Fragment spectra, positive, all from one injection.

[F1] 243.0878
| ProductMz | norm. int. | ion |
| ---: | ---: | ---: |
| 184.0765 | 100 |  |
| 172.0874 | 59 | C10H10N3+ (C2HNO2 lost) |
| 198.0654 | 59 | C11H8N3O+ (CH3NO lost) |
| 216.0770 | 51 | C11H10N3O2+ (HCN lost) |
| 185.0795 | 33 |  |
| 243.0865 | 22 | precursor |
| 170.0718 | 15 | C10H8N3+ (C2H3NO2 lost) |
| 200.0789 | 8 |  |
| 173.0918 | 6 |  |
| 130.0657 | 5 | C9H8N+ (C3H3N3O2 lost) |
| 145.0750 | 5 |  |
| 184.0404 | 5 | C11H6NO2+ (CH5N3 lost) |
| 186.0914 | 4 |  |
| 199.0743 | 3 |  |
| 103.0548 | 3 |  |
| 118.0625 | 3 |  |
Interpretation: Formula only (level 4): C12H10N4O2, [M+H]+. tR 4.0 min.

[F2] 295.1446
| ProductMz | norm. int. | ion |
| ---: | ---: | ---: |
| 218.0968 | 100 | C16H12N+ (C2H7NO2 lost) |
| 130.0655 | 65 | C9H8N+ (C9H11NO2 lost) |
| 206.0971 | 16 | C15H12N+ (C3H7NO2 lost) |
| 217.0894 | 15 | C16H11N+• |
| 232.1137 | 13 | C17H14N+ (CH5NO2 lost) |
| 91.0554 | 11 |  |
| 278.1191 | 10 | C18H16NO2+ (NH3 lost) |
| 219.1023 | 10 |  |
| 220.1120 | 9 | C16H14N+ (C2H5NO2 lost) |
| 131.0687 | 8 |  |
| 236.1052 | 8 |  |
| 182.1534 | 7 |  |
| 158.0597 | 6 | C10H8NO+ (C8H11NO lost) |
| 137.0600 | 4 | C8H9O2+ (C10H10N2 lost) |
| 157.0835 | 3 |  |
Interpretation: Tentative composition C18H19N2O2+. tR 4.3 min.

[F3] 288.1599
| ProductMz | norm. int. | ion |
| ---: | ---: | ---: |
| 203.0703 | 100 | C12H11O3+ (C5H11N lost) |
| 137.0605 | 26 | C8H9O2+ (C9H13NO lost) |
| 143.0494 | 15 | C10H7O+ (C7H15NO2 lost) |
| 160.0523 | 15 | C10H8O2+• |
| 171.0470 | 13 |  |
| 204.0739 | 13 |  |
| 115.0551 | 11 | C9H7+ (C8H15NO3 lost) |
| 288.1604 | 11 | precursor |
| 175.0761 | 7 | C11H11O2+ (C6H11NO lost) |
| 112.0795 | 6 |  |
| 147.0782 | 5 |  |
| 188.0505 | 4 |  |
| 152.1081 | 4 | C9H14NO+ (C8H8O2 lost) |
| 172.0434 | 4 |  |
Interpretation: Composition C17H22NO3+; not identified further. Likely class: Phenols. tR 5.3 min.

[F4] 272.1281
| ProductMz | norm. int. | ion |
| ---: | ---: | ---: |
| 201.0548 | 100 | C12H9O3+ (C4H9N lost) |
| 135.0438 | 46 | C8H7O2+ (C8H11NO lost) |
| 143.0495 | 28 | C10H7O+ (C6H11NO2 lost) |
| 115.0547 | 24 | C9H7+ (C7H11NO3 lost) |
| 171.0443 | 20 | C11H7O2+ (C5H11NO lost) |
| 272.1285 | 18 | precursor |
| 202.0576 | 10 |  |
| 173.0593 | 10 | C11H9O2+ (C5H9NO lost) |
| 136.0474 | 5 |  |
| 159.0430 | 4 |  |
| 144.0525 | 3 |  |
Interpretation: C16H17NO3, seen as [M+H]+. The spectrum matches Piperyline, O=C(C=CC=Cc1ccc2c(c1)OCO2)N1CCCC1 (MSI level 2). No standard was run, so an isomer is possible. tR 5.6 min.

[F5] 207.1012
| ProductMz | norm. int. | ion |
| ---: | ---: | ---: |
| 115.0546 | 100 | C9H7+ (C3H8O3 lost) |
| 147.0801 | 99 | C10H11O+ (C2H4O2 lost) |
| 132.0573 | 55 | C9H8O+• |
| 175.0752 | 49 | C11H11O2+ (CH4O lost) |
| 207.1019 | 40 | precursor |
| 143.0488 | 36 | C10H7O+ (C2H8O2 lost) |
| 117.0693 | 31 | C9H9+ (C3H6O3 lost) |
| 107.0495 | 23 | C7H7O+ (C5H8O2 lost) |
| 146.0716 | 23 |  |
| 128.0625 | 23 | C10H8+• |
| 145.0644 | 22 | C10H9O+ (C2H6O2 lost) |
| 160.0528 | 20 | C10H8O2+• |
| 131.0499 | 20 | C9H7O+ (C3H8O2 lost) |
| 119.0855 | 18 | C9H11+ (C3H4O3 lost) |
| 129.0693 | 17 | C10H9+ (C2H6O3 lost) |
| 163.0768 | 16 |  |
| 177.0547 | 16 | C10H9O3+ (C2H6 lost) |
| 116.0589 | 15 |  |
| 104.0619 | 13 | C8H8+• |
| 91.0546 | 12 | C7H7+ (C5H8O3 lost) |
| 192.0780 | 11 | C11H12O3+• |
| 103.0548 | 11 | C8H7+ (C4H8O3 lost) |
| 144.0548 | 11 |  |
| 176.0793 | 10 |  |
| 149.0594 | 9 | C9H9O2+ (C3H6O lost) |
| 155.0621 | 9 |  |
| 118.0754 | 9 |  |
| 133.0618 | 8 |  |
Interpretation: Composition C12H15O3+; not identified further. tR 5.6 min.

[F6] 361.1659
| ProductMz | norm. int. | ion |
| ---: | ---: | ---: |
| 207.1018 | 100 | C12H15O3+ (C8H10O3 lost) |
| 175.0759 | 25 | C11H11O2+ (C9H14O4 lost) |
| 147.0804 | 13 | C10H11O+ |
| 208.1048 | 11 |  |
| 181.0861 | 7 | C10H13O3+ (C10H12O3 lost) |
| 115.0550 | 5 | C9H7+ |
| 143.0495 | 5 | C10H7O+ |
| 176.0797 | 4 |  |
Interpretation: Likely formula C20H24O6 ([M+H]+, ion C20H25O6+). tR 5.6 min.
Candidates for C20H24O6 [M+H]+, with the chance of each: COc1cc(C2CC(C)c3cc(OC)c(O)c(OC)c32)cc(OC)c1O 25% | COc1cc(C2CCCc3cc(OC)c(O)c(OC)c32)cc(OC)c1O (in silico) 10% | other 65%

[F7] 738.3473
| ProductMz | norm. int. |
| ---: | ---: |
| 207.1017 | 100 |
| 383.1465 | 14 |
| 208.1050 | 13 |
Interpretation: No confident match or formula. tR 5.7 min.

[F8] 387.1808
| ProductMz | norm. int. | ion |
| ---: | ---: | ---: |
| 181.0872 | 100 | C10H13O3+ |
| 193.0861 | 46 | C11H13O3+ (C11H14O3 lost) |
| 298.1186 | 17 | C18H18O4+• |
| 151.0763 | 13 | C9H11O2+ |
| 166.0627 | 13 | C9H10O3+• |
| 283.0950 | 12 |  |
| 182.0905 | 12 |  |
| 161.0593 | 7 | C10H9O2+ |
| 121.0645 | 7 | C8H9O+ |
| 149.0576 | 7 |  |
| 167.0700 | 6 | C9H11O3+ |
| 133.0624 | 6 |  |
| 224.0793 | 6 |  |
| 299.1196 | 6 |  |
| 284.1018 | 5 |  |
Interpretation: Composition C22H27O6+; not identified further. tR 5.8 min.

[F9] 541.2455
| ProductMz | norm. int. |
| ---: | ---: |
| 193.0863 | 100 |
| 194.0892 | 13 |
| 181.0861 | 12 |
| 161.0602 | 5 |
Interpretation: Unassigned. tR 5.8 min.

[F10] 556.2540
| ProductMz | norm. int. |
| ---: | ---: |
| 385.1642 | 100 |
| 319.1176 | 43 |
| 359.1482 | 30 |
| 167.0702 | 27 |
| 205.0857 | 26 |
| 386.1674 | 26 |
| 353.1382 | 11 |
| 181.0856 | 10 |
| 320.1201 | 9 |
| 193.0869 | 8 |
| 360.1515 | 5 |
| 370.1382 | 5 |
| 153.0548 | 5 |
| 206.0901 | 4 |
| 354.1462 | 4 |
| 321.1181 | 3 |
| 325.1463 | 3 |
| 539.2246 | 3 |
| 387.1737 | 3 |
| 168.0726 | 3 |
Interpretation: Unassigned. tR 5.9 min.

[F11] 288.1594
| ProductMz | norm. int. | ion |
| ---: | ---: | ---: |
| 135.0442 | 100 | C8H7O2+ methylenedioxybenzyl or methoxybenzoyl |
| 288.1595 | 45 | precursor |
| 138.0915 | 26 | C8H12NO+ (C9H10O2 lost) |
| 136.0481 | 8 |  |
| 153.1143 | 4 |  |
Interpretation: Neutral formula C17H21NO3 ([M+H]+); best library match Piperanine, SMILES c1c(CCC=CC(=O)N2CCCCC2)ccc2c1OCO2. tR 5.9 min.

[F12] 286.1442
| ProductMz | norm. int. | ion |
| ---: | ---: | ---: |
| 201.0549 | 100 | C12H9O3+ (C5H11N lost) |
| 135.0443 | 35 | C8H7O2+ (C9H13NO lost) |
| 143.0494 | 26 | C10H7O+ (C7H13NO2 lost) |
| 171.0443 | 23 | C11H7O2+ (C6H13NO lost) |
| 115.0545 | 21 | C9H7+ (C8H13NO3 lost) |
| 286.1438 | 14 | precursor |
| 202.0584 | 10 |  |
| 173.0600 | 9 | C11H9O2+ (C6H11NO lost) |
| 159.0444 | 6 | C10H7O2+ (C7H13NO lost) |
| 151.0994 | 4 |  |
Interpretation: C17H19NO3, seen as [M+H]+. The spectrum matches Piperine, C(C=CC(=O)N1CCCCC1)=Cc1ccc2c(c1)OCO2 (MSI level 2). No standard was run, so an isomer is possible. tR 6.0 min.

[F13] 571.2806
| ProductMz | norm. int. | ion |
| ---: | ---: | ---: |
| 286.1440 | 100 | C17H20NO3+ |
| 201.0549 | 21 | C12H9O3+ |
| 287.1476 | 20 |  |
Interpretation: Composition C34H39N2O6+; not identified further. tR 6.1 min.

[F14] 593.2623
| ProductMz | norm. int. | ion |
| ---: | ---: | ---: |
| 308.1258 | 100 | C17H19NNaO3+ |
| 309.1291 | 20 |  |
| 326.1358 | 11 | C17H21NNaO4+ |
Interpretation: Composition C34H38N2NaO6+; not identified further. tR 6.1 min.

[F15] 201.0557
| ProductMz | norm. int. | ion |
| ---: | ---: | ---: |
| 115.0548 | 100 | C9H7+ (C3H2O3 lost) |
| 143.0499 | 22 | C10H7O+ (C2H2O2 lost) |
| 201.0545 | 16 | precursor |
| 171.0449 | 12 | C11H7O2+ (CH2O lost) |
| 144.0526 | 4 |  |
| 116.0527 | 3 |  |
Interpretation: Composition C12H9O3+; not identified further. tR 6.1 min.
Candidates, with the chance of each: Piperic Acid, O=C(O)C=CC=Cc1ccc2c(c1)OCO2 as [M+H-H2O]+ 30% | 4-(1,3-benzodioxol-5-ylmethylidene)cyclobut-2-en-1-one, O=C1C=CC1=Cc1ccc2c(c1)OCO2 as [M+H]+ 3% | other 67%

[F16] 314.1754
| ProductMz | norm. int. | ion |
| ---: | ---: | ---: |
| 131.0492 | 100 | C9H7O+ (C10H17NO2 lost) |
| 161.0596 | 32 | C10H9O2+ (C9H15NO lost) |
| 103.0547 | 22 | C8H7+ |
| 138.0911 | 21 | C8H12NO+ (C11H12O2 lost) |
| 314.1751 | 14 | precursor |
| 132.0533 | 8 |  |
| 135.0444 | 7 | C8H7O2+ (C11H17NO lost) |
| 187.0762 | 4 | C12H11O2+ (C7H13NO lost) |
| 112.0762 | 4 |  |
| 162.0634 | 4 |  |
| 153.1160 | 3 |  |
Interpretation: Composition C19H24NO3+; not identified further. tR 6.5 min.

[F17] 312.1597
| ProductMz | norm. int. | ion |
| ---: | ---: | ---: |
| 169.0651 | 100 | C12H9O+ (C7H13NO2 lost) |
| 141.0701 | 83 | C11H9+ (C8H13NO3 lost) |
| 227.0707 | 43 | C14H11O3+ (C5H11N lost) |
| 197.0600 | 25 | C13H9O2+ (C6H13NO lost) |
| 131.0492 | 24 | C9H7O+ (C10H15NO2 lost) |
| 199.0755 | 20 | C13H11O2+ (C6H11NO lost) |
| 170.0683 | 13 |  |
| 142.0726 | 9 |  |
| 161.0595 | 8 | C10H9O2+ (C9H13NO lost) |
| 112.0759 | 8 | C6H10NO+ |
| 138.0917 | 7 | C8H12NO+ (C11H10O2 lost) |
| 103.0544 | 7 | C8H7+ |
| 228.0742 | 6 |  |
| 159.0442 | 3 |  |
| 187.0747 | 3 |  |
Interpretation: Composition C19H22NO3+; not identified further. tR 6.6 min.

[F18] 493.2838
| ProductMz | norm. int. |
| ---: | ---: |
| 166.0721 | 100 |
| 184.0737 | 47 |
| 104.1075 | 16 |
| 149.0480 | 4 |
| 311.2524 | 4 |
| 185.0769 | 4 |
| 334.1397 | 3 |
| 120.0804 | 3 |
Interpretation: No confident match or formula. tR 6.6 min.

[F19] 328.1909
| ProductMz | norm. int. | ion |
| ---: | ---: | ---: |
| 135.0447 | 100 | C8H7O2+ (C12H19NO lost) |
| 328.1900 | 24 | precursor |
| 131.0492 | 13 | C9H7O+ (C11H19NO2 lost) |
| 229.1236 | 12 |  |
| 124.0753 | 10 | C7H10NO+ |
| 161.0592 | 10 | C10H9O2+ (C10H17NO lost) |
| 157.0624 | 7 |  |
| 98.0602 | 6 |  |
| 105.0342 | 6 | C7H5O+ |
| 199.1133 | 5 |  |
| 206.1565 | 4 |  |
| 149.0584 | 4 |  |
| 136.0479 | 4 |  |
| 117.0705 | 3 | C9H9+ |
| 257.1147 | 3 |  |
Interpretation: Level 3: related to the [M+H]+ ion of piperettine, O=C(CCCCC=Cc1ccc2c(c1)OCO2)N1CCCCC1, with +C (+12.0000 Da). So [M+H]+ of C20H25NO3. Treat the relationship as a lead only. tR 6.8 min.

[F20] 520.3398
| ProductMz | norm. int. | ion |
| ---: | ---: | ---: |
| 184.0736 | 100 | C5H15NO4P+ |
| 104.1073 | 21 | C5H14NO+ |
| 520.3392 | 21 | precursor |
| 125.0001 | 7 | C2H6O4P+ |
| 185.0762 | 7 |  |
| 502.3290 | 4 | C26H49NO6P+ (H2O lost) |
| 86.0971 | 4 | C5H12N+ |
| 337.2743 | 3 |  |
| 258.1100 | 3 |  |
Interpretation: [M+H]+ of LPC 18:2, C26H50NO7P (rule-based lipid annotation). tR 6.8 min.

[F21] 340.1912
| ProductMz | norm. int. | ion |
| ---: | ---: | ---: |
| 131.0491 | 100 | C9H7O+ |
| 179.1301 | 58 | C11H17NO+• |
| 112.0758 | 51 | C6H10NO+ |
| 161.0597 | 35 | C10H9O2+ (C11H17NO lost) |
| 164.1056 | 29 |  |
| 340.1895 | 28 | precursor |
| 103.0547 | 19 | C8H7+ |
| 138.0916 | 14 | C8H12NO+ |
| 135.0443 | 9 | C8H7O2+ |
| 180.1353 | 9 |  |
| 132.0528 | 9 |  |
| 113.0773 | 7 |  |
| 84.0815 | 7 | C5H10N+ |
| 227.1062 | 7 | C15H15O2+ (C6H11NO lost) |
| 137.0829 | 5 |  |
| 178.1207 | 4 |  |
| 162.0610 | 4 |  |
| 152.1074 | 4 |  |
| 104.0580 | 3 |  |
| 136.0749 | 3 |  |
Interpretation: Composition C21H26NO3+; not identified further. tR 7.0 min.

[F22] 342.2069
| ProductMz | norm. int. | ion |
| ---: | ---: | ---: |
| 135.0446 | 100 | C8H7O2+ |
| 342.2070 | 46 | precursor |
| 131.0489 | 24 | C9H7O+ |
| 161.0582 | 10 |  |
| 112.0761 | 9 | C6H10NO+ |
| 199.1120 | 9 | C14H15O+ (C7H13NO2 lost) |
| 229.1235 | 7 | C15H17O2+ (C6H11NO lost) |
| 138.0931 | 7 |  |
| 140.1073 | 5 | C8H14NO+ |
| 173.0600 | 5 | C11H9O2+ (C10H19NO lost) |
| 215.1046 | 4 |  |
Interpretation: [M+H]+ of C21H27NO3. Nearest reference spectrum Pipernonaline, c1c(C=CCCCCC=CC(=O)N2CCCCC2)ccc2c1OCO2; the fit is partial, so an isomer is as likely. tR 7.2 min.

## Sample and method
Source given for the study: food metagenome
Instrument: maXis
Preparation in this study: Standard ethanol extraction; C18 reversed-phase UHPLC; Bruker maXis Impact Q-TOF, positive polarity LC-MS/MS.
Treatment: cooked
Extract: ethanol
Method: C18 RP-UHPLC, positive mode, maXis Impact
Material: mushroom
Study: GFOP - Food - Plate12 fruit vegetable
